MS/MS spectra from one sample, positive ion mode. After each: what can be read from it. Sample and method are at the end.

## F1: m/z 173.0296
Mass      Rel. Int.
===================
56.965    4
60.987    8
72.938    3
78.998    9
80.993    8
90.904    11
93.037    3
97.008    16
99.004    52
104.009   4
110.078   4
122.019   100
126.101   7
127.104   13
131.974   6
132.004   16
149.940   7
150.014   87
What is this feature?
Not annotated. Retention time: 4.8 min.

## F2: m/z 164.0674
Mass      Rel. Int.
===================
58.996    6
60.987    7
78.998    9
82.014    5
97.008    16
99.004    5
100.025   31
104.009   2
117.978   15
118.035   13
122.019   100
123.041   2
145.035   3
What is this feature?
Not annotated. Retention time: 4.8 min.

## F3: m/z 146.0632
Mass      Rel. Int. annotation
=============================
53.039    6         C4H5+ loss of C2H7NOS
54.035    6         C3H4N+ loss of C3H8OS
55.055    100       C4H7+ loss of C2H5NOS
58.996    5         C2H3S+ loss of C4H9NO
61.011    49        C2H5S+ loss of C4H7NO
65.006    27        CH5OS+ loss of C5H7N
67.055    5         C5H7+ loss of CH5NOS
70.066    10        C4H8N+ loss of C2H4OS
75.027    11        C3H7S+ loss of C3H5NO
81.034    8         C5H5O+ loss of CH7NS
82.066    39        C5H8N+ loss of CH4OS
87.027    29        C4H7S+ loss of C2H5NO
98.061    23        C5H8NO+ loss of CH4S
101.042   21        C5H9S+ loss of CH3NO
118.065   5
129.037   6         C6H9OS+ loss of NH3
146.060   4
146.064   29        precursor
What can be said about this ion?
The ion is C6H12NOS+. Likely class: Sulfoxides. Confidence 1.00. Retention time: 4.8 min.

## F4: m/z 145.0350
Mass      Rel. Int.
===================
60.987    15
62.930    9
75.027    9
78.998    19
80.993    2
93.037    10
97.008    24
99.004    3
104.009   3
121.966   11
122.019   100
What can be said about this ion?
No confident match or formula. Retention time: 4.8 min.

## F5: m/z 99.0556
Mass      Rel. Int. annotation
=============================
54.035    14        C3H4N+ loss of CH3NO
55.018    6         C3H3O+ loss of CH4N2
56.050    15        C3H6N+ loss of HNCO
56.965    14
57.045    13        C2H5N2+ loss of C2H2O
57.054    11
58.029    3         C2H4NO+ loss of C2H3N
58.066    8
71.050    9
71.061    28        C3H7N2+ loss of CO
72.045    14        C3H6NO+ loss of HCN
73.936    3
79.083    3
82.029    17        C4H4NO+ loss of NH3
82.066    10
99.056    100       precursor
Identity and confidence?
Ion C4H7N2O+, likely [M+H]+ of C4H6N2O; structure open. Confidence 0.90. Retention time: 4.9 min.
Structure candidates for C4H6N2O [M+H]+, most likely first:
  0.07 3-amino-1,3-dihydropyrrol-2-one, NC1C=CNC1=O
  0.04 4,6-dihydro-1H-pyridazin-5-one, O=C1CC=NNC1
  0.03 2,5-diazabicyclo[2.2.0]hexan-3-one, O=C1NC2CNC12
  0.03 4-iminopyrrolidin-2-one, N=C1CNC(=O)C1
  0.03 1,5-diazaspiro[2.3]hexan-4-one, O=C1NCC12CN2
  0.80 not listed

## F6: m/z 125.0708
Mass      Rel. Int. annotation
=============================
56.050    12        C3H6N+ loss of C3H3NO
56.966    7
66.034    3         C4H4N+ loss of C2H5NO
69.045    3         C3H5N2+ loss of C3H4O
70.066    6         C4H8N+ loss of C2HNO
80.050    9         C5H6N+ loss of CH3NO
82.006    12
83.050    4         C5H7O+ loss of CH2N2
83.061    26        C4H7N2+ loss of C2H2O
84.045    19        C4H6NO+ loss of C2H3N
84.056    7
91.011    5
97.029    7
97.076    24        C5H9N2+ loss of CO
102.022   8
107.061   23        C6H7N2+ loss of H2O
120.033   5
125.071   100       precursor
Annotation?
The ion is C6H9N2O+. Confidence 0.94. Retention time: 4.9 min.

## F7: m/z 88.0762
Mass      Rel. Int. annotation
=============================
53.039    4
60.045    100       C2H6NO+ loss of C2H4
70.066    63        C4H8N+ loss of H2O
71.013    6
71.050    8         C4H7O+ loss of NH3
88.076    43        precursor
What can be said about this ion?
Ion C4H10NO+, likely [M+H]+ of C4H9NO; structure open. Confidence 0.91. Retention time: 4.9 min.
Structure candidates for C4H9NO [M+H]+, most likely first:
  0.41 N-ethylacetamide, CCNC(C)=O
  0.06 3-methylazetidin-2-ol, CC1CNC1O
  0.06 1-methylazetidin-2-ol, CN1CCC1O
  0.04 2-methylazetidin-2-ol, CC1(O)CCN1
  0.43 not listed

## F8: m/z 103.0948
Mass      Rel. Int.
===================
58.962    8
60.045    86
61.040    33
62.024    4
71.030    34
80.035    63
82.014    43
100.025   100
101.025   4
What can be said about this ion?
Not annotated. Retention time: 5.0 min.

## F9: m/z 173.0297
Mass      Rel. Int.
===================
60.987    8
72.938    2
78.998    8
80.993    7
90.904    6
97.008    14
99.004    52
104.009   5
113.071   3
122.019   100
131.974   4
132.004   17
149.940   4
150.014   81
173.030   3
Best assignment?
No confident match or formula. Retention time: 5.0 min.

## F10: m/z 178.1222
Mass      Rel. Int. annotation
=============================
55.055    5         C4H7+
56.966    2
58.066    25        C3H8N+
65.039    3
71.991    15
88.022    4
91.055    100       C7H7+ loss of C4H9NO
105.034   2
106.065   4
107.049   7         C7H7O+ loss of C4H9N
114.038   14
119.049   52        C8H7O+ loss of C3H9N
131.974   2
132.045   11
133.052   4
134.060   29        C8H8NO+ loss of C3H8
160.039   2
178.123   83        precursor
Best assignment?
The ion is C11H16NO+. Confidence 1.00. Retention time: 5.0 min.
Structure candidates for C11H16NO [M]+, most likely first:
  0.09 trimethyl-(2-oxo-1-phenylethyl)azanium, C[N+](C)(C)C(C=O)c1ccccc1
  0.09 (4-formylphenyl)methyl-trimethylazanium, C[N+](C)(C)Cc1ccc(C=O)cc1
  0.07 trimethyl(phenacyl)azanium, C[N+](C)(C)CC(=O)c1ccccc1
  0.75 not listed

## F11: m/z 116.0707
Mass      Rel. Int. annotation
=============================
56.050    5         C3H6N+ loss of C2H4O2
56.965    16
57.034    4
70.066    100       C4H8N+ loss of CH2O2
71.050    12        C4H7O+ loss of CH3NO
74.024    16        C2H4NO2+ loss of C3H6
74.061    14        C3H8NO+ loss of C2H2O
74.938    11
75.027    22
88.076    17        C4H10NO+ loss of CO
92.928    3
92.949    6
93.037    32
98.061    5         C5H8NO+ loss of H2O
98.097    5
99.045    9         C5H7O2+ loss of NH3
103.018   5
116.071   32        precursor
Identity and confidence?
Ion C5H10NO2+, likely [M+H]+ of C5H9NO2; structure open. Likely class: Carboxylic acids and derivatives. Confidence 0.94. Retention time: 5.0 min.

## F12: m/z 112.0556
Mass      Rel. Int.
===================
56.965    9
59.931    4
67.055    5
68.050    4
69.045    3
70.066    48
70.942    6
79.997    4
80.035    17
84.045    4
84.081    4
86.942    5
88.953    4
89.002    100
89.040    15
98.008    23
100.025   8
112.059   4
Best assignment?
Not annotated. Retention time: 5.0 min.

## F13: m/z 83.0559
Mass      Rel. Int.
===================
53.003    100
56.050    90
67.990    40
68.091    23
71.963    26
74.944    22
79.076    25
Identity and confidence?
No annotation. Retention time: 5.1 min.

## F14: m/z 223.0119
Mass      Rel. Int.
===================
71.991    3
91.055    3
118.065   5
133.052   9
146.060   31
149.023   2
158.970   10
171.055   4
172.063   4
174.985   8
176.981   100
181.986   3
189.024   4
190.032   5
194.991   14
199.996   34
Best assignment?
Unassigned. Retention time: 5.1 min.

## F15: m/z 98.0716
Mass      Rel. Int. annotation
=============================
55.055    3
56.050    100       C3H6N+ loss of CH2N2
56.965    47
57.045    9         C2H5N2+ loss of C2H3N
70.066    9
72.938    4
77.999    3
87.005    7
90.948    2
98.072    47        precursor
Best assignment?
Ion C4H8N3+, likely [M+H]+ of C4H7N3; structure open. Confidence 0.91. Retention time: 5.1 min.

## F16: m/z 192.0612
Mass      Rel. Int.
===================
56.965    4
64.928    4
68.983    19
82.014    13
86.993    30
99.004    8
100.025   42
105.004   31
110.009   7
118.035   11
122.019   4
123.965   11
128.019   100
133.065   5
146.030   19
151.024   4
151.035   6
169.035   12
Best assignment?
Unassigned. Retention time: 5.1 min.

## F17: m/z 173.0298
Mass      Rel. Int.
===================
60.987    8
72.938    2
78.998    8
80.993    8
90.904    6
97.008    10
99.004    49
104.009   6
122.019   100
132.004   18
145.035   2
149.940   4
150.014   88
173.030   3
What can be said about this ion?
Unassigned. Retention time: 5.2 min.

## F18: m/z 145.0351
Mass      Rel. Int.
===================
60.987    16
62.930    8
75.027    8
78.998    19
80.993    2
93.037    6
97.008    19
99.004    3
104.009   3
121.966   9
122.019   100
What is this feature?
No confident match or formula. Retention time: 5.2 min.

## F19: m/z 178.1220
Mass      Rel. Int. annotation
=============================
55.055    5         C4H7+
56.965    4
58.066    26        C3H8N+
59.074    4
65.039    2
71.991    17
88.022    5
91.055    100       C7H7+ loss of C4H9NO
104.050   4
114.037   19
119.049   55        C8H7O+ loss of C3H9N
125.019   2
132.044   10
178.123   94        precursor
Annotation?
The ion is C11H16NO+. Confidence 1.00. Retention time: 5.2 min.
Structure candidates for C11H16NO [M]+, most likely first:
  0.09 trimethyl-(2-oxo-1-phenylethyl)azanium, C[N+](C)(C)C(C=O)c1ccccc1
  0.09 (4-formylphenyl)methyl-trimethylazanium, C[N+](C)(C)Cc1ccc(C=O)cc1
  0.07 trimethyl(phenacyl)azanium, C[N+](C)(C)CC(=O)c1ccccc1
  0.75 not listed

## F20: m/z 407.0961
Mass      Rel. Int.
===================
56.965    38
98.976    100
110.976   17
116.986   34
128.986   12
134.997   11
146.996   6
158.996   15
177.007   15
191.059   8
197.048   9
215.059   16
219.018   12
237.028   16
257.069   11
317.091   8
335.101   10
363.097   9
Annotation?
No annotation. Retention time: 5.3 min.

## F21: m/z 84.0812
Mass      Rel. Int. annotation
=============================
53.003    19
56.050    100       C3H6N+ loss of C2H4
84.081    25        precursor
Identity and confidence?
The ion is C5H10N+. Confidence 0.91. Retention time: 5.3 min.
Structure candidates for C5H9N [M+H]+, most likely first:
  0.16 Pentanenitrile, CCCCC#N
  0.04 2-methyl-3-methylideneazetidine, C=C1CNC1C
  0.80 not listed

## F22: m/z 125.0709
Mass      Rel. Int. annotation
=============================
55.055    3         C4H7+ loss of C2H2N2O
56.050    16        C3H6N+ loss of C3H3NO
56.965    6
66.034    4         C4H4N+ loss of C2H5NO
79.055    5
80.050    4         C5H6N+ loss of CH3NO
82.005    9
83.061    20        C4H7N2+ loss of C2H2O
83.976    3
84.045    16        C4H6NO+ loss of C2H3N
84.056    6
97.029    8
97.076    27        C5H9N2+ loss of CO
100.025   4
102.022   10
107.061   20        C6H7N2+ loss of H2O
120.033   3
125.071   100       precursor
Which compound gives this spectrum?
The ion is C6H9N2O+. Confidence 0.94. Retention time: 5.3 min.

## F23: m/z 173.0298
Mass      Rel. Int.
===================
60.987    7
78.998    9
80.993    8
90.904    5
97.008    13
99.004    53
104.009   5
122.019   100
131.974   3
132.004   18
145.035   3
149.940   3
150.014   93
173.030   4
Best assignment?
No annotation. Retention time: 5.4 min.

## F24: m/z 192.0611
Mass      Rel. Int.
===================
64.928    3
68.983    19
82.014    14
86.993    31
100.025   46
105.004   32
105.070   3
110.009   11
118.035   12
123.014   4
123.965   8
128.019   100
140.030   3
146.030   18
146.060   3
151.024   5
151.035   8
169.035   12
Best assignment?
Not annotated. Retention time: 5.4 min.

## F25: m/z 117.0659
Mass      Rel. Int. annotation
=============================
51.079    5
57.045    5         C2H5N2+ loss of C2H4O2
58.029    5         C2H4NO+ loss of C2H5NO
60.045    5         C2H6NO+ loss of C2H3NO
67.930    4
71.069    5
72.045    40        C3H6NO+ loss of CH3NO
72.081    8
75.056    100       C2H7N2O+ loss of C2H2O
94.036    4
100.113   8
115.054   5
Identity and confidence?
Ion C4H9N2O2+, likely [M+H]+ of C4H8N2O2; structure open. Confidence 0.96. Retention time: 5.4 min.
Structure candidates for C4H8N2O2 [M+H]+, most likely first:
  0.20 CC(=O)NNC(C)=O
  0.11 N-Acetylglycinamide, CC(=O)NCC(N)=O
  0.05 N-(formamidomethyl)acetamide, CC(=O)NCNC=O
  0.64 not listed

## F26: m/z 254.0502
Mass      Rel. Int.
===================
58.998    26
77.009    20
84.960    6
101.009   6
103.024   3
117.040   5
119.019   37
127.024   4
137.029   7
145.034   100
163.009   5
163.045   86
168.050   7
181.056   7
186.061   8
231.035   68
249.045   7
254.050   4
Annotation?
Unknown. Retention time: 5.4 min.

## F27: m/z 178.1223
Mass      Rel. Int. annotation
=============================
55.055    6         C4H7+
56.965    5
58.066    26        C3H8N+
59.074    2
60.958    5
65.039    2
69.034    2
71.991    18
88.022    7
91.055    100       C7H7+ loss of C4H9NO
114.037   14
119.049   46        C8H7O+ loss of C3H9N
178.123   83        precursor
Identity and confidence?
The ion is C11H16NO+. Confidence 1.00. Retention time: 5.4 min.
Structure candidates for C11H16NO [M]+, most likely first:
  0.09 trimethyl-(2-oxo-1-phenylethyl)azanium, C[N+](C)(C)C(C=O)c1ccccc1
  0.09 (4-formylphenyl)methyl-trimethylazanium, C[N+](C)(C)Cc1ccc(C=O)cc1
  0.07 trimethyl(phenacyl)azanium, C[N+](C)(C)CC(=O)c1ccccc1
  0.75 not listed

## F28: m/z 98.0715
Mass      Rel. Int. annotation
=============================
55.055    3
56.050    100       C3H6N+ loss of CH2N2
56.965    54
57.045    12        C2H5N2+ loss of C2H3N
70.066    13
72.938    2
77.999    2
87.005    5
98.072    56        precursor
What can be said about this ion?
Ion C4H8N3+, likely [M+H]+ of C4H7N3; structure open. Confidence 0.91. Retention time: 5.5 min.

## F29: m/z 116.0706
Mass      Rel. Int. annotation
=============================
55.055    6         C4H7+ loss of CH3NO2
56.050    14        C3H6N+ loss of C2H4O2
56.965    37
58.066    6         C3H8N+ loss of C2H2O2
60.045    9         C2H6NO+ loss of C3H4O
68.050    5         C4H6N+ loss of CH4O2
70.066    100       C4H8N+ loss of CH2O2
71.050    15        C4H7O+ loss of CH3NO
74.024    16        C2H4NO2+ loss of C3H6
74.061    21        C3H8NO+ loss of C2H2O
74.938    15
75.027    32
88.076    17        C4H10NO+ loss of CO
92.949    7
93.037    44
98.060    11        C5H8NO+ loss of H2O
99.044    13        C5H7O2+ loss of NH3
116.071   34        precursor
Which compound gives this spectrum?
Ion C5H10NO2+, likely [M+H]+ of C5H9NO2; structure open. Confidence 0.95. Retention time: 5.5 min.
Structure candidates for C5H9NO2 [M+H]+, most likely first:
  0.11 Allylglycine, C=CCC(N)C(=O)O
  0.08 Proline, O=C(O)C1CCCN1
  0.04 3-amino-5-methyloxolan-2-one, CC1CC(N)C(=O)O1
  0.77 not listed

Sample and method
Organism or sample type: Arabidopsis thaliana
Acquired on: Q Exactive
Time: 0 h after wounding
Genotype: wild type (Col)
Method: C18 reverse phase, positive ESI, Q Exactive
Treatment: wounding
Extract: methanol-water (1:1)
Material: leaves
Setting: far-red enriched light
Title: Athaliana WT mutant 0-6h positive mode
